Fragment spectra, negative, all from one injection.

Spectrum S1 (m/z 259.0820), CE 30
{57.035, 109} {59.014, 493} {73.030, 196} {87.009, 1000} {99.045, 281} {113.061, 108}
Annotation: Composition C11H15O7-; not identified further. tR 6.4 min.
Annotated peaks: 113.061 = C6H9O2-; 99.045 = C5H7O2-; 87.009 = C3H3O3-; 73.030 = C3H5O2-; 59.014 = C2H3O2-; 57.035 = C3H5O-

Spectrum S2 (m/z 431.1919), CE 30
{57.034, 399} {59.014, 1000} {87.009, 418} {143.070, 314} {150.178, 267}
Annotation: Composition C20H31O10-; not identified further. tR 6.4 min.
Annotated peaks: 87.009 = C3H3O3-; 59.014 = C2H3O2-; 57.034 = C3H5O-

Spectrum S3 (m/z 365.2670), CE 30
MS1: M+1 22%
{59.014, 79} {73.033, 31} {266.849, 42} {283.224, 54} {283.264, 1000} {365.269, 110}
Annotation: Composition C20H38NaO4-; not identified further. This ion alone may not settle the call. tR 6.4 min.
Annotated peaks: 365.269 = C20H38NaO4- precursor; 283.264 = C18H35O2-; 59.014 = C2H3O2-

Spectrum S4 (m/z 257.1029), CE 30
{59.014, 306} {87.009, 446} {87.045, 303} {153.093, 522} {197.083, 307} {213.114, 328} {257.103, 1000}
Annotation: Composition C12H17O6-; not identified further. tR 6.4 min.
Annotated peaks: 257.103 = C12H17O6- precursor; 213.114 = C11H17O4-; 153.093 = C9H13O2-; 87.045 = C4H7O2-; 87.009 = C3H3O3-; 59.014 = C2H3O2-

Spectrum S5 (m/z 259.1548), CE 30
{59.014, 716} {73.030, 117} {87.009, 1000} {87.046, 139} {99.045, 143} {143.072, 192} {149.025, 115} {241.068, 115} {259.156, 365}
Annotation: Composition C13H23O5-; not identified further. tR 6.4 min.
Annotated peaks: 259.156 = C13H23O5- precursor; 143.072 = C7H11O3-; 99.045 = C5H7O2-; 87.046 = C4H7O2-; 87.009 = C3H3O3-; 73.030 = C3H5O2-; 59.014 = C2H3O2-

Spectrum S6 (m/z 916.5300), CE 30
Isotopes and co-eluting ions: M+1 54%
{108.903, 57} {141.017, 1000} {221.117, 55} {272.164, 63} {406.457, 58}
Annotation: Not annotated. tR 6.4 min.

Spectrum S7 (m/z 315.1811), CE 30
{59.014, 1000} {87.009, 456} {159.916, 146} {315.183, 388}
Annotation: Composition C16H27O6-; not identified further. tR 6.4 min.
Annotated peaks: 315.183 = C16H27O6- precursor; 87.009 = C3H3O3-; 59.014 = C2H3O2-

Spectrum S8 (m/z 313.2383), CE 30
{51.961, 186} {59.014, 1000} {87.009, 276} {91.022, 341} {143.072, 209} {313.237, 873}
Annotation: Composition C18H33O4-; not identified further. tR 6.5 min.
Annotated peaks: 313.237 = C18H33O4- precursor; 143.072 = C7H11O3-; 87.009 = C3H3O3-; 59.014 = C2H3O2-

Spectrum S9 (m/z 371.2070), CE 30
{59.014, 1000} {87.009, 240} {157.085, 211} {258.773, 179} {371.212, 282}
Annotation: Composition C19H31O7-; not identified further. tR 6.5 min.
Annotated peaks: 87.009 = C3H3O3-; 59.014 = C2H3O2-

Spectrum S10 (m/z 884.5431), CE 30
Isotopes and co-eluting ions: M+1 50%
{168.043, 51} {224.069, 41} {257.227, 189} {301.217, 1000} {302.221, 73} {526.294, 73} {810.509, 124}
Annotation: Head-group and chain ions give phosphatidylcholine: PC 20:5_20:5, C48H76NO8P, [M+CH3COO]-. tR 6.5 min.
Annotated peaks: 810.509 = C47H73NO8P-; 526.294 = C27H45NO7P-; 301.217 = C20H29O2-; 257.227 = C19H29-; 224.069 = C7H15NO5P-; 168.043 = C4H11NO4P-

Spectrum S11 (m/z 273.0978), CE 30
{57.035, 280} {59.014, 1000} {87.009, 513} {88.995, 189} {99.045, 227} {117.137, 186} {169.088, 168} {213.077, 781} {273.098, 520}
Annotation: Composition C12H17O7-; not identified further. tR 6.5 min.
Annotated peaks: 273.098 = C12H17O7- precursor; 213.077 = C10H13O5-; 169.088 = C9H13O3-; 99.045 = C5H7O2-; 87.009 = C3H3O3-; 59.014 = C2H3O2-; 57.035 = C3H5O-

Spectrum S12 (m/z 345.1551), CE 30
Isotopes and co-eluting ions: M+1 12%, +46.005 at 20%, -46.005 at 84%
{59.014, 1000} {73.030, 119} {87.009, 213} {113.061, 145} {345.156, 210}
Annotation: Composition C16H25O8-; not identified further. tR 6.5 min.
Annotated peaks: 345.156 = C16H25O8- precursor; 113.061 = C6H9O2-; 87.009 = C3H3O3-; 73.030 = C3H5O2-; 59.014 = C2H3O2-

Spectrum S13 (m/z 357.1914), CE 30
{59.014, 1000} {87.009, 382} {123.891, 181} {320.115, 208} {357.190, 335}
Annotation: Composition C18H29O7-; not identified further. tR 6.5 min.
Annotated peaks: 357.190 = C18H29O7- precursor; 87.009 = C3H3O3-; 59.014 = C2H3O2-

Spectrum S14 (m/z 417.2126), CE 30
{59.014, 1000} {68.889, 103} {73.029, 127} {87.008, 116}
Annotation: Composition C20H33O9-; not identified further. tR 6.5 min.
Annotated peaks: 87.008 = C3H3O3-; 73.029 = C3H5O2-; 59.014 = C2H3O2-

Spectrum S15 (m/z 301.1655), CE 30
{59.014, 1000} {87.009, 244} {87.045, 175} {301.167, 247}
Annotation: Composition C15H25O6-; not identified further. tR 6.5 min.
Annotated peaks: 301.167 = C15H25O6- precursor; 87.045 = C4H7O2-; 87.009 = C3H3O3-; 59.014 = C2H3O2-

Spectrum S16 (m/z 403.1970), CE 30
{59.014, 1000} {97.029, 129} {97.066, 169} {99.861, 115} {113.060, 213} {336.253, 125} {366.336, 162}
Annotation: Composition C19H31O9-; not identified further. tR 6.5 min.
Annotated peaks: 113.060 = C6H9O2-; 97.066 = C6H9O-; 97.029 = C5H5O2-; 59.014 = C2H3O2-

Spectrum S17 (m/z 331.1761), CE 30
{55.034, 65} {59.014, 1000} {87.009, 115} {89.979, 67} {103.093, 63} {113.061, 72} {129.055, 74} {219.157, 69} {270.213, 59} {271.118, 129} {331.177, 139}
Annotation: Composition C16H27O7-; not identified further. tR 6.5 min.
Annotated peaks: 331.177 = C16H27O7- precursor; 271.118 = C13H19O6-; 113.061 = C6H9O2-; 87.009 = C3H3O3-; 59.014 = C2H3O2-

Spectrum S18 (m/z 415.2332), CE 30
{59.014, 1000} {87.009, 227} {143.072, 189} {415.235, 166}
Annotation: Composition C21H35O8-; not identified further. tR 6.5 min.
Annotated peaks: 415.235 = C21H35O8- precursor; 143.072 = C7H11O3-; 87.009 = C3H3O3-; 59.014 = C2H3O2-

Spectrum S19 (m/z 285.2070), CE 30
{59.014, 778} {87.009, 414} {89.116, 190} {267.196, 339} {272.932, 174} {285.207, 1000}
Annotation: Composition C16H29O4-; not identified further. tR 6.5 min.
Annotated peaks: 285.207 = C16H29O4- precursor; 267.196 = C16H27O3-; 87.009 = C3H3O3-; 59.014 = C2H3O2-

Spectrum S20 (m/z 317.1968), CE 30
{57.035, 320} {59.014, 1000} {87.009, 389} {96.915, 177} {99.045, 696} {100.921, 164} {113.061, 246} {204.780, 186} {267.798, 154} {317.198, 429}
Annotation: Composition C16H29O6-; not identified further. tR 6.5 min.
Annotated peaks: 317.198 = C16H29O6- precursor; 113.061 = C6H9O2-; 99.045 = C5H7O2-; 87.009 = C3H3O3-; 59.014 = C2H3O2-; 57.035 = C3H5O-

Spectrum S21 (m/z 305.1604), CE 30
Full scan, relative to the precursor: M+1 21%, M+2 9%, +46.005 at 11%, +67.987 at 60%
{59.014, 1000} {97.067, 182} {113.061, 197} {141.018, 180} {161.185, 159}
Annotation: Composition C14H25O7-; not identified further. tR 6.5 min.
Annotated peaks: 113.061 = C6H9O2-; 97.067 = C6H9O-; 59.014 = C2H3O2-

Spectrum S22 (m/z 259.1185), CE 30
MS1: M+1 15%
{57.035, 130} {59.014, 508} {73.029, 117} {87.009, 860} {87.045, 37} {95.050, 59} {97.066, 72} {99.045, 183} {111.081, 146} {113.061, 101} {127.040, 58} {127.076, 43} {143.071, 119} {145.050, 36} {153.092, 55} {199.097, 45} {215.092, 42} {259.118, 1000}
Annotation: Composition C12H19O6-; not identified further. tR 6.5 min.
Annotated peaks: 259.118 = C12H19O6- precursor; 215.092 = C10H15O5-; 199.097 = C10H15O4-; 153.092 = C9H13O2-; 145.050 = C6H9O4-; 143.071 = C7H11O3-; 127.076 = C7H11O2-; 127.040 = C6H7O3-; 113.061 = C6H9O2-; 111.081 = C7H11O-; 99.045 = C5H7O2-; 97.066 = C6H9O-; 95.050 = C6H7O-; 87.045 = C4H7O2-; 87.009 = C3H3O3-; 73.029 = C3H5O2-; 59.014 = C2H3O2-; 57.035 = C3H5O-

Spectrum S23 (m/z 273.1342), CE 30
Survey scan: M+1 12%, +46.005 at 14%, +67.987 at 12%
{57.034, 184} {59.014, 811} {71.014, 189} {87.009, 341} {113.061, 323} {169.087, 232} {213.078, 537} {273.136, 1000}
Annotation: Composition C13H21O6-; not identified further. tR 6.5 min.
Annotated peaks: 273.136 = C13H21O6- precursor; 213.078 = C10H13O5-; 169.087 = C9H13O3-; 113.061 = C6H9O2-; 87.009 = C3H3O3-; 71.014 = C3H3O2-; 59.014 = C2H3O2-; 57.034 = C3H5O-

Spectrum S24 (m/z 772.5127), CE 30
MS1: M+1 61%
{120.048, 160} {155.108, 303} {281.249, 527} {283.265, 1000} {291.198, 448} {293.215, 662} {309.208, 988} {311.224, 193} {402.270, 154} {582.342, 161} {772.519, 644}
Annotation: Level 3: C41H76NO10P | [M-H]- | PE 36:3;O2 or isomer. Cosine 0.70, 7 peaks. tR 6.5 min.
Annotated peaks: 772.519 = C41H75NO10P- precursor; 309.208 = C18H29O4-; 293.215 = C21H27N-•; 283.265 = C18H35O2-; 281.249 = C18H33O2-; 155.108 = C9H15O2-

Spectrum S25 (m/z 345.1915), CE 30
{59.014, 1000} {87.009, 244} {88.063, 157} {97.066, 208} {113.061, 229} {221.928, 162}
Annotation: Composition C17H29O7-; not identified further. tR 6.5 min.
Annotated peaks: 113.061 = C6H9O2-; 97.066 = C6H9O-; 87.009 = C3H3O3-; 59.014 = C2H3O2-

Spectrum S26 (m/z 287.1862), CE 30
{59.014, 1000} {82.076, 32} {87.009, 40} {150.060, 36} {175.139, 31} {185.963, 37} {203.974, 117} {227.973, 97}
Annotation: Composition C15H27O5-; not identified further. This ion alone may not settle the call. tR 6.5 min.
Annotated peaks: 59.014 = C2H3O2-

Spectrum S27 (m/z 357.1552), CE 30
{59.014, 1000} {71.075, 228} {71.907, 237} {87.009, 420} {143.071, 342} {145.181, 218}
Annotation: Composition C17H25O8-; not identified further. tR 6.5 min.
Annotated peaks: 143.071 = C7H11O3-; 87.009 = C3H3O3-; 59.014 = C2H3O2-

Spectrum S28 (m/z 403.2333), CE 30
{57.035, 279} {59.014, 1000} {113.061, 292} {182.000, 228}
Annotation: Composition C20H35O8-; not identified further. tR 6.5 min.
Annotated peaks: 113.061 = C6H9O2-; 59.014 = C2H3O2-; 57.035 = C3H5O-

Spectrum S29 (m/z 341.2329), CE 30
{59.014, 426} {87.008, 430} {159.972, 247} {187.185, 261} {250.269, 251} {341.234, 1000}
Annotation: Composition C19H33O5-; not identified further. tR 6.5 min.
Annotated peaks: 341.234 = C19H33O5- precursor; 87.008 = C3H3O3-; 59.014 = C2H3O2-

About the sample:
Organism: Caenorhabditis elegans
Acquired on: Thermo Orbitrap ID-X Tribrid
Preparation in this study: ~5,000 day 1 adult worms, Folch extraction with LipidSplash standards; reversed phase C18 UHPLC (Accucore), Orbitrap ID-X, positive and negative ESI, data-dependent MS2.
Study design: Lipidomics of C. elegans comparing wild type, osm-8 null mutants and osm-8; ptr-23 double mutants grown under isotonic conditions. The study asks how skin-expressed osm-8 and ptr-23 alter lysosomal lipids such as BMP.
Method: negative mode lipidomics, C18
Material: whole worms (day 1 adults)
Genotype: wild type
Medium: NGM plates with OP50, 51 mM NaCl
Time: day 1 adult
Title: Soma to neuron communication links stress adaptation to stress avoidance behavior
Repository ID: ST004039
